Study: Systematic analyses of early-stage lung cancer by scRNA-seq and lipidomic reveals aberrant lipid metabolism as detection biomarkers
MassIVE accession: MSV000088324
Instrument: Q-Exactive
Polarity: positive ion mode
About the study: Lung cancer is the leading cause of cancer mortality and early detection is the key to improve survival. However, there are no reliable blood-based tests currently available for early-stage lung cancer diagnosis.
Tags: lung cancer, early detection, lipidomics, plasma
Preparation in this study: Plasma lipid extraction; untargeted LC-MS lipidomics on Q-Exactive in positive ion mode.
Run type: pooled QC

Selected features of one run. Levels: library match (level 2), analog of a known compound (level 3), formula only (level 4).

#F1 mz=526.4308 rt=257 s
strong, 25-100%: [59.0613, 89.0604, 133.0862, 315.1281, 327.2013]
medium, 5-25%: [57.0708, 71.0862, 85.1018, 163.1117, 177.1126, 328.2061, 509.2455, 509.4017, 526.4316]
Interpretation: Likely formula C27H56O8 ([M+NH4]+, ion C27H60NO8+).
Candidates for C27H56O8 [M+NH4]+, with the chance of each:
CCCCCCCCCCCCCOCCOCCOCCOCCOCCOCCOCCO 0.14
CCCCCCCCCCCC(C)OCCOCCOCCOCCOCCOCCOCCO (in silico) 0.05
none of these 0.81
Assigned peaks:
526.4316 = precursor
327.2013 = C14H31O8+
163.1117 = C11H15O+
85.1018 = C6H13+
71.0862 = C5H11+
57.0708 = C4H9+

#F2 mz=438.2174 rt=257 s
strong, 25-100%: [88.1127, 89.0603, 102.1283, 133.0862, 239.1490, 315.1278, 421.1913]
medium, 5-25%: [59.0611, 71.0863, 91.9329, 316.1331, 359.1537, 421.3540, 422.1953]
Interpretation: Ion formula C21H38Cl2NO4+; adduct and structure open.
Assigned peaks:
421.1913 = C21H35Cl2O4+ (NH3 lost)
359.1537 = C19H29Cl2O2+ (C2H9NO2 lost)
71.0863 = C5H11+

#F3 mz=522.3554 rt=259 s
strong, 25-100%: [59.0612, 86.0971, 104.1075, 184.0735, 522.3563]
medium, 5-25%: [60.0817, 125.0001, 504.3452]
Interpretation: Lipid: LPC 18:1 (C26H52NO7P, [M+H]+).
Assigned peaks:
522.3563 = precursor
504.3452 = C26H51NO6P+ (H2O lost)
125.0001 = C2H6O4P+
104.1075 = C5H14NO+
86.0971 = C5H12N+
60.0817 = C3H10N+

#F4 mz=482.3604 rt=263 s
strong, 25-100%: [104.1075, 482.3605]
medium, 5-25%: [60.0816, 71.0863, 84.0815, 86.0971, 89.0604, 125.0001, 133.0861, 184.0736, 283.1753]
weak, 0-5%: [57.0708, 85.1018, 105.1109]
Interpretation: [M+H]+ of C24H52NO6P. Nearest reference: LPC O-16:0; the fit is partial.
Assigned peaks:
482.3605 = precursor
125.0001 = C2H6O4P+
104.1075 = C5H14NO+
86.0971 = C5H12N+
85.1018 = C6H13+
71.0863 = C5H11+
60.0816 = C3H10N+
57.0708 = C4H9+

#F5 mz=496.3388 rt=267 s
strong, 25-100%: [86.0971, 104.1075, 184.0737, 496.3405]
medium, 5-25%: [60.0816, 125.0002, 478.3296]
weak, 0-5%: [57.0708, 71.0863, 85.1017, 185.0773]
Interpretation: lysophosphatidylcholine; LPC 16:0; C24H50NO7P; [M+H]+.
Assigned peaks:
496.3405 = precursor
478.3296 = C24H49NO6P+ (H2O lost)
125.0002 = C2H6O4P+
104.1075 = C5H14NO+
86.0971 = C5H12N+
71.0863 = C5H11+
60.0816 = C3H10N+

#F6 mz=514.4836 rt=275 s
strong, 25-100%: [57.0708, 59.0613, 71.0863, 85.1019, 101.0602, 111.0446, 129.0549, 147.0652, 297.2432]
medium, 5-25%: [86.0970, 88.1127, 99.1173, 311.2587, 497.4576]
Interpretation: Ion formula C31H64NO4+; adduct and structure open.
Assigned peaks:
497.4576 = C31H61O4+ (NH3 lost)
147.0652 = C6H11O4+
129.0549 = C6H9O3+
111.0446 = C6H7O2+
101.0602 = C5H9O2+
99.1173 = C7H15+
85.1019 = C6H13+
71.0863 = C5H11+
57.0708 = C4H9+

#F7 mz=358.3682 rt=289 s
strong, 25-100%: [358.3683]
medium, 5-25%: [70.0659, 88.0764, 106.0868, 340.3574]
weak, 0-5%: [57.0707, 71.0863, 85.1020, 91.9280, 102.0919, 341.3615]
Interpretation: Ion formula C22H48NO2+; adduct and structure open.
Assigned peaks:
358.3683 = precursor
340.3574 = C22H46NO+ (H2O lost)
85.1020 = C6H13+
71.0863 = C5H11+
57.0707 = C4H9+

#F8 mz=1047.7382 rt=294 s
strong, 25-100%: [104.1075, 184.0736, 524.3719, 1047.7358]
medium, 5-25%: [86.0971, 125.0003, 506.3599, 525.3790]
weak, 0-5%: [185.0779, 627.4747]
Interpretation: Ion formula C52H109N2O14P2+; adduct and structure open.
Assigned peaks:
1047.7358 = precursor
125.0003 = C2H6O4P+
104.1075 = C5H14NO+
86.0971 = C5H12N+

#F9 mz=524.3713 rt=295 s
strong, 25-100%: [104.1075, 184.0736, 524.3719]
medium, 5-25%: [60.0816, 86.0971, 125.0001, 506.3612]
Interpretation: lysophosphatidylcholine; LPC 18:0; C26H54NO7P; [M+H]+.
Assigned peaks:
524.3719 = precursor
506.3612 = C26H53NO6P+ (H2O lost)
125.0001 = C2H6O4P+
104.1075 = C5H14NO+
86.0971 = C5H12N+
60.0816 = C3H10N+

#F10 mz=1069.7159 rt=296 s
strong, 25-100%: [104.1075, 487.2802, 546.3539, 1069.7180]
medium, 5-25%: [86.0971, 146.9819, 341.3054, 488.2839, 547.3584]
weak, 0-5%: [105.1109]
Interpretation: Ion formula C52H108N2NaO14P2+; adduct and structure open.
Assigned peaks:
1069.7180 = precursor
146.9819 = C2H5NaO4P+
104.1075 = C5H14NO+
86.0971 = C5H12N+

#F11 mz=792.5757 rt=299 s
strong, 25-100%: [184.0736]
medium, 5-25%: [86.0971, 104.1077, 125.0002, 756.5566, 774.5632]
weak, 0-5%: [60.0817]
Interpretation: Lipid PC 34:1;O2 (C42H82NO10P, [M+H]+); chains and positions are not fixed.
Assigned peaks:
774.5632 = C42H81NO9P+ (H2O lost)
756.5566 = C42H79NO8P+ (2 H2O lost)
125.0002 = C2H6O4P+
104.1077 = C5H14NO+
86.0971 = C5H12N+

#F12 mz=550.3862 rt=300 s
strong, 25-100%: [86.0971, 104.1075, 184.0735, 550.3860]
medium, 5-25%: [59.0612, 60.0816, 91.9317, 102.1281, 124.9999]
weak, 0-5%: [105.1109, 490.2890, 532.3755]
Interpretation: LPC 20:1, C28H56NO7P, [M+H]+; lysophosphatidylcholine by its class-specific fragments.
Assigned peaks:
550.3860 = precursor
124.9999 = C2H6O4P+
104.1075 = C5H14NO+
102.1281 = C6H16N+
86.0971 = C5H12N+
60.0816 = C3H10N+

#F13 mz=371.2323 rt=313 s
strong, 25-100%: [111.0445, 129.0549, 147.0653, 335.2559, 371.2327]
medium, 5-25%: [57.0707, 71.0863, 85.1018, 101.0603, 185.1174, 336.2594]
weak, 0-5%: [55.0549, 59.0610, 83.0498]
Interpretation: Likely formula C19H37ClO3 ([M+Na]+, ion C19H37ClNaO3+).
Candidates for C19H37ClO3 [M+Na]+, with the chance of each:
methyl 9-chloro-10-hydroxyoctadecanoate, CCCCCCCCC(O)C(Cl)CCCCCCCC(=O)OC 0.11
methyl 10-chloro-9-hydroxyoctadecanoate, CCCCCCCCC(Cl)C(O)CCCCCCCC(=O)OC 0.09
(3-chloro-2-hydroxypropyl) hexadecanoate, CCCCCCCCCCCCCCCC(=O)OCC(O)CCl 0.08
methyl 11-chloro-12-hydroxyoctadecanoate, CCCCCCC(O)C(Cl)CCCCCCCCCC(=O)OC 0.06
methyl 12-chloro-11-hydroxyoctadecanoate, CCCCCCC(Cl)C(O)CCCCCCCCCC(=O)OC 0.05
none of these 0.61
Assigned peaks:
371.2327 = precursor
335.2559 = C19H36NaO3+ (HCl lost)
101.0603 = C5H9O2+
85.1018 = C6H13+
83.0498 = C5H7O+
71.0863 = C5H11+
57.0707 = C4H9+
55.0549 = C4H7+

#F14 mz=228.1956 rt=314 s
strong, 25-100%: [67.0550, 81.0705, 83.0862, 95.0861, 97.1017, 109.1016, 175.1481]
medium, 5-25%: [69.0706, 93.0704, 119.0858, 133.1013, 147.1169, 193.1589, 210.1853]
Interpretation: Ion formula C13H26NO2+; adduct and structure open. Class: Fatty Acyls.
Assigned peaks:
210.1853 = C13H24NO+ (H2O lost)
193.1589 = C13H21O+ (H2O + NH3 lost)
175.1481 = C13H19+ (2 H2O + NH3 lost)
147.1169 = C11H15+ (C2H11NO2 lost)
133.1013 = C10H13+ (C3H13NO2 lost)
119.0858 = C9H11+
109.1016 = C8H13+
97.1017 = C7H13+
95.0861 = C7H11+
93.0704 = C7H9+
83.0862 = C6H11+
81.0705 = C6H9+
69.0706 = C5H9+
67.0550 = C5H7+

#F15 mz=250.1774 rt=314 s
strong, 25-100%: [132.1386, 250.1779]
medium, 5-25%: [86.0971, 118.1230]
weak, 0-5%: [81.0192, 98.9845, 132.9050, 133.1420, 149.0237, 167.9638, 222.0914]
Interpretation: Ion formula C13H25NNaO2+; adduct and structure open. Another ion of the same compound would help confirm this.
Assigned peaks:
250.1779 = precursor
132.1386 = C7H18NO+
118.1230 = C6H16NO+
86.0971 = C5H12N+

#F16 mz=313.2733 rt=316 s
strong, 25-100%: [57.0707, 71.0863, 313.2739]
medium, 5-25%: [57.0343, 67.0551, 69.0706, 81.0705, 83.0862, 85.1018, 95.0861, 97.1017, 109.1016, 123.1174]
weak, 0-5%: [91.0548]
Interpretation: Ion formula C19H37O3+; adduct and structure open.
Assigned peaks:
313.2739 = precursor
123.1174 = C9H15+
109.1016 = C8H13+
97.1017 = C7H13+
95.0861 = C7H11+
91.0548 = C7H7+
85.1018 = C6H13+
83.0862 = C6H11+
81.0705 = C6H9+
71.0863 = C5H11+
69.0706 = C5H9+
67.0551 = C5H7+
57.0707 = C4H9+
57.0343 = C3H5O+

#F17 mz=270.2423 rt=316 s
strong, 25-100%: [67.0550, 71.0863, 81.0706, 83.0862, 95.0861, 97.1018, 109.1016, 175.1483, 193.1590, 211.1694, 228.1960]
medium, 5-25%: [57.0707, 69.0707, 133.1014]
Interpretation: Ion formula C16H32NO2+; adduct and structure open.
Assigned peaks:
228.1960 = C13H26NO2+ (C3H6 lost)
211.1694 = C13H23O2+ (C3H9N lost)
193.1590 = C13H21O+ (C3H11NO lost)
175.1483 = C13H19+ (C3H13NO2 lost)
133.1014 = C10H13+
109.1016 = C8H13+
97.1018 = C7H13+
95.0861 = C7H11+
83.0862 = C6H11+
81.0706 = C6H9+
71.0863 = C5H11+
69.0707 = C5H9+
67.0550 = C5H7+
57.0707 = C4H9+

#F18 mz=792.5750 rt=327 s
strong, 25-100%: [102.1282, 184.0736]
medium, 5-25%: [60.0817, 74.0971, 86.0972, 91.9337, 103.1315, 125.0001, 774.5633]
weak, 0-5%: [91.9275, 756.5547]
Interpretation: Lipid PC 34:1;O2 (C42H82NO10P, [M+H]+); chains and positions are not fixed.
Assigned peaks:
774.5633 = C42H81NO9P+ (H2O lost)
125.0001 = C2H6O4P+
102.1282 = C6H16N+
86.0972 = C5H12N+
74.0971 = C4H12N+
60.0817 = C3H10N+

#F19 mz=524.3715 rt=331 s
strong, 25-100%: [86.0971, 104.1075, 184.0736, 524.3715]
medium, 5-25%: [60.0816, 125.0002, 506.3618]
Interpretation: lysophosphatidylcholine; LPC 18:0; C26H54NO7P; [M+H]+.
Assigned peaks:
524.3715 = precursor
506.3618 = C26H53NO6P+ (H2O lost)
125.0002 = C2H6O4P+
104.1075 = C5H14NO+
86.0971 = C5H12N+
60.0816 = C3H10N+

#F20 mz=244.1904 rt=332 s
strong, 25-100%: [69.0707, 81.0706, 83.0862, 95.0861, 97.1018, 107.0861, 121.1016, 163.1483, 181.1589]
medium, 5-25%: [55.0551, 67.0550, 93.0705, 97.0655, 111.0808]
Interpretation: Likely formula C13H25NO3 ([M+H]+, ion C13H26NO3+). Class: Fatty Acyls.
Candidates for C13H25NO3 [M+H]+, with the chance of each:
13-amino-13-oxotridecanoic acid, NC(=O)CCCCCCCCCCCC(=O)O (in silico) 0.13
none of these 0.87
Assigned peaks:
181.1589 = C12H21O+ (CH5NO2 lost)
163.1483 = C12H19+ (CH7NO3 lost)
121.1016 = C9H13+
111.0808 = C7H11O+
107.0861 = C8H11+
97.1018 = C7H13+
97.0655 = C6H9O+
95.0861 = C7H11+
93.0705 = C7H9+
83.0862 = C6H11+
81.0706 = C6H9+
69.0707 = C5H9+
67.0550 = C5H7+
55.0551 = C4H7+

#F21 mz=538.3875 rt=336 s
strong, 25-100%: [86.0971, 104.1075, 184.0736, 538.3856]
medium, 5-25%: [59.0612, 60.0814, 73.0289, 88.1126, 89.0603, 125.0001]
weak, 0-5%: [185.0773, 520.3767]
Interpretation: Level 3: LPC 19:0 | C27H56NO7P | [M+H]+.
Assigned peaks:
538.3856 = precursor
520.3767 = C27H55NO6P+ (H2O lost)
125.0001 = C2H6O4P+
104.1075 = C5H14NO+
88.1126 = C5H14N+
86.0971 = C5H12N+
73.0289 = C3H5O2+
60.0814 = C3H10N+

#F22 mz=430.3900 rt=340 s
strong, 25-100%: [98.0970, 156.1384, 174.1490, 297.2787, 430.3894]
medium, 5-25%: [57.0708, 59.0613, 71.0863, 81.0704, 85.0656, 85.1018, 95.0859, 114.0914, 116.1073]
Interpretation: Likely formula C25H51NO4 ([M+H]+, ion C25H52NO4+).
Candidates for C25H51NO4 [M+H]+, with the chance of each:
CCCCCCCCCCCCCCCC(=O)OC(C)CN(CC(C)O)CC(C)O (in silico) 0.19
none of these 0.81
Assigned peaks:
430.3894 = precursor
297.2787 = C19H37O2+
174.1490 = C9H20NO2+
156.1384 = C9H18NO+
116.1073 = C6H14NO+
114.0914 = C6H12NO+
98.0970 = C6H12N+
95.0859 = C7H11+
85.1018 = C6H13+
85.0656 = C5H9O+
81.0704 = C6H9+
71.0863 = C5H11+
57.0708 = C4H9+

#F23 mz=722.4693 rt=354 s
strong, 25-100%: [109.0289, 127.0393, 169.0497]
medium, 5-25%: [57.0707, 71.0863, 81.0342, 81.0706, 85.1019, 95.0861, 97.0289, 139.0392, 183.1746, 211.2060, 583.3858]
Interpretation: Likely formula C36H64O13 ([M+NH4]+, ion C36H68NO13+).
Candidates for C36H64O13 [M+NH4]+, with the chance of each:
CCCCCCCCCCCCCC(=O)OC1C(OC(C)=O)C(COC(C)=O)OC(OCC(O)C(O)CO)C1OC(=O)CCCCCCC (in silico) 0.18
CCCCCCCCCCCC(=O)OC1C(OCC(O)C(O)CO)OC(COC(C)=O)C(OC(C)=O)C1OC(=O)CCCCCCCCC 0.10
CCCCCCCCCCC(=O)OC1C(OCC(O)C(O)CO)OC(COC(C)=O)C(OC(C)=O)C1OC(=O)CCCCCCCCCC 0.04
CCCCCCCCCCCCCC(=O)OC1C(OCC(O)C(O)CO)OC(COC(C)=O)C(OC(C)=O)C1OC(=O)CCCCCCC (in silico) 0.03
none of these 0.65
Assigned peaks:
211.2060 = C14H27O+
183.1746 = C12H23O+
169.0497 = C8H9O4+
139.0392 = C7H7O3+
127.0393 = C6H7O3+
109.0289 = C6H5O2+
97.0289 = C5H5O2+
95.0861 = C7H11+
85.1019 = C6H13+
81.0706 = C6H9+
81.0342 = C5H5O+
71.0863 = C5H11+
57.0707 = C4H9+

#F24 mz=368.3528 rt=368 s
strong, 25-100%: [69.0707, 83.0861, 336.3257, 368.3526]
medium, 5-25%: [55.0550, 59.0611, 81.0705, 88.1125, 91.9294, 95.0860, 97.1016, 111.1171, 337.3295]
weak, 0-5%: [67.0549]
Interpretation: Likely formula C23H45NO2 ([M+H]+, ion C23H46NO2+).
Assigned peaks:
368.3526 = precursor
336.3257 = C22H42NO+ (CH4O lost)
111.1171 = C8H15+
97.1016 = C7H13+
95.0860 = C7H11+
88.1125 = C5H14N+
83.0861 = C6H11+
81.0705 = C6H9+
69.0707 = C5H9+
67.0549 = C5H7+
55.0550 = C4H7+

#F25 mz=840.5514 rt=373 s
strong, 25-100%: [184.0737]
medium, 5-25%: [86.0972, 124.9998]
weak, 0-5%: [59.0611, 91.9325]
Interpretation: Precursor ion composition C49H79NO8P+; no structure assigned.
Assigned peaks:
124.9998 = C2H6O4P+
86.0972 = C5H12N+

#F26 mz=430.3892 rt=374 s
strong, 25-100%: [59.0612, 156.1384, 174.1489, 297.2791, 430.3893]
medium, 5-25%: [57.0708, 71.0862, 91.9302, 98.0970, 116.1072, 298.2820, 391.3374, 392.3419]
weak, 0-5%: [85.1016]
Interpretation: Likely formula C25H51NO4 ([M+H]+, ion C25H52NO4+).
Candidates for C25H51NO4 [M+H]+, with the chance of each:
CCCCCCCCCCCCCCCC(=O)OC(C)CN(CC(C)O)CC(C)O (in silico) 0.19
none of these 0.81
Assigned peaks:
430.3893 = precursor
297.2791 = C19H37O2+
174.1489 = C9H20NO2+
156.1384 = C9H18NO+
116.1072 = C6H14NO+
98.0970 = C6H12N+
85.1016 = C6H13+
71.0862 = C5H11+
57.0708 = C4H9+

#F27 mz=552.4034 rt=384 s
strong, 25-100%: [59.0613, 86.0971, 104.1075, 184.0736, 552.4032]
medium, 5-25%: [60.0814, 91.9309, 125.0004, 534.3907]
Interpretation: LPC 20:0, C28H58NO7P, [M+H]+; lysophosphatidylcholine by its class-specific fragments.
Assigned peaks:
552.4032 = precursor
534.3907 = C28H57NO6P+ (H2O lost)
125.0004 = C2H6O4P+
104.1075 = C5H14NO+
86.0971 = C5H12N+
60.0814 = C3H10N+

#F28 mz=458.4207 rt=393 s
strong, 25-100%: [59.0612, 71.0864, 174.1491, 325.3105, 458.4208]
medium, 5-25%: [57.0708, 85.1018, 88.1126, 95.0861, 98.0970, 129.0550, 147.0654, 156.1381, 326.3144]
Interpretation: Ion formula C27H56NO4+; adduct and structure open.
Candidates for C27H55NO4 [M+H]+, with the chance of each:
CCCCCCCCCCCCCCCCCC(=O)OC(C)CN(CC(C)O)CC(C)O (in silico) 0.12
none of these 0.88
Assigned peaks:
458.4208 = precursor
325.3105 = C21H41O2+
174.1491 = C9H20NO2+
156.1381 = C9H18NO+
147.0654 = C6H11O4+
129.0550 = C6H9O3+
98.0970 = C6H12N+
95.0861 = C7H11+
88.1126 = C5H14N+
85.1018 = C6H13+
71.0864 = C5H11+
57.0708 = C4H9+

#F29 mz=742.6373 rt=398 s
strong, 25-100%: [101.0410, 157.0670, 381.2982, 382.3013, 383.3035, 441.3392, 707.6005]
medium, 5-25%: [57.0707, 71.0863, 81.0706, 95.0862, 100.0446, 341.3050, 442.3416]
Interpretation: Formula only (level 4): ion C47H84NO5+; adduct uncertain.
Assigned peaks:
707.6005 = C47H79O4+ (H2O + NH3 lost)
441.3392 = C29H45O3+
341.3050 = C21H41O3+
95.0862 = C7H11+
81.0706 = C6H9+
71.0863 = C5H11+
57.0707 = C4H9+

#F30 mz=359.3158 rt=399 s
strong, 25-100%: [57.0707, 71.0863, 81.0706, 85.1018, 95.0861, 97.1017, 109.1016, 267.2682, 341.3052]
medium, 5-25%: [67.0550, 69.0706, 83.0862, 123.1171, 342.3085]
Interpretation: [M+H]+ of MG 18:0, C21H42O4; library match, given at the level the spectrum supports.
Assigned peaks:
341.3052 = C21H41O3+ (H2O lost)
267.2682 = C18H35O+ (C3H8O3 lost)
123.1171 = C9H15+
109.1016 = C8H13+
97.1017 = C7H13+
95.0861 = C7H11+
85.1018 = C6H13+
83.0862 = C6H11+
81.0706 = C6H9+
71.0863 = C5H11+
69.0706 = C5H9+
67.0550 = C5H7+
57.0707 = C4H9+

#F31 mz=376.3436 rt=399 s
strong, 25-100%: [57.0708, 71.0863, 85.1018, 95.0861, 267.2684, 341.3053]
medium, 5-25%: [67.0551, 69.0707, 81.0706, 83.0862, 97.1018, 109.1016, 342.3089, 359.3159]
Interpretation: Tentative: MG 18:0 (C21H42O4, [M+NH4]+).
Assigned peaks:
341.3053 = C21H41O3+ (H2O + NH3 lost)
267.2684 = C18H35O+
109.1016 = C8H13+
97.1018 = C7H13+
95.0861 = C7H11+
85.1018 = C6H13+
83.0862 = C6H11+
81.0706 = C6H9+
71.0863 = C5H11+

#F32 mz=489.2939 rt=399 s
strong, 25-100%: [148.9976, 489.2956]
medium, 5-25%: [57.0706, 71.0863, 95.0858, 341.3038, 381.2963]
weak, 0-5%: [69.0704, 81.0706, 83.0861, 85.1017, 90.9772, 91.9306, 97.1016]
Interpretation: Likely formula C23H47O7P ([M+Na]+, ion C23H47NaO7P+). Class: Glycerophospholipids.
Candidates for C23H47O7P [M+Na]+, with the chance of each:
CCCCCCCCCCCCCCCCCC(=O)OCC(O)COP(=O)(OC)OC (in silico) 0.13
CCCCCCCCCCCCCCCCCC(=O)OCC(O)COP(=O)(O)OCC (in silico) 0.07
none of these 0.80
Assigned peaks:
489.2956 = precursor
148.9976 = C2H7NaO4P+
97.1016 = C7H13+
95.0858 = C7H11+
85.1017 = C6H13+
83.0861 = C6H11+
81.0706 = C6H9+
71.0863 = C5H11+
69.0704 = C5H9+
57.0706 = C4H9+

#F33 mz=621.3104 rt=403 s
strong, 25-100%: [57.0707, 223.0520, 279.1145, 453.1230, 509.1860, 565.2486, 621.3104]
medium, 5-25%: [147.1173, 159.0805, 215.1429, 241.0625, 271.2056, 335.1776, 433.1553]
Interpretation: Ion formula C33H51O7P2+; adduct and structure open. Class: Benzene and substituted derivatives.
Assigned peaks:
621.3104 = precursor
565.2486 = C29H43O7P2+ (C4H8 lost)
509.1860 = C25H35O7P2+
453.1230 = C21H27O7P2+
433.1553 = C19H31O7P2+
271.2056 = C19H27O+
241.0625 = C11H14O4P+
223.0520 = C11H12O3P+
215.1429 = C15H19O+
159.0805 = C11H11O+
147.1173 = C11H15+
57.0707 = C4H9+
